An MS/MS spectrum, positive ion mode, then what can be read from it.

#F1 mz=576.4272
strong (>30%): 102.128 [C6H16N+] 236.236 [C16H30N+] 318.208 [C16H32NO3S+]
medium (5-30%): 57.070 [C4H9+] 69.070 [C5H9+] 81.070 [C6H9+] 83.086 [C6H11+] 89.060 95.086 [C7H11+] 97.101 [C7H13+] 124.006 [C2H6NO3S+] 133.085 135.116 [C10H15+] 277.216 [C18H29O2+] 334.239 335.245 336.237 [C16H34NO6+] 352.249
Interpretation: Ion C31H62NO6S+, likely [M+H]+ of C31H61NO6S; structure open. Class: Fatty Acyls. Retention 1342 s.
Candidates for C31H61NO6S [M+H]+, with the chance of each: CCCCCCCCCCCC=CC(O)C(CS(=O)(=O)O)NC(=O)C(O)CCCCCCCCCCCCC, p=0.12; other, p=0.88

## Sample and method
Sample origin: Aquimarina amphilecti
Mass spectrometer: Q Exactive Plus
Preparation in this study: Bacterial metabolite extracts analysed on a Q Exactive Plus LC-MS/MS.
Material: bacterial metabolite extract
Setting: Wadden Sea isolate
Title: microbeMASST submission MPI Bremen
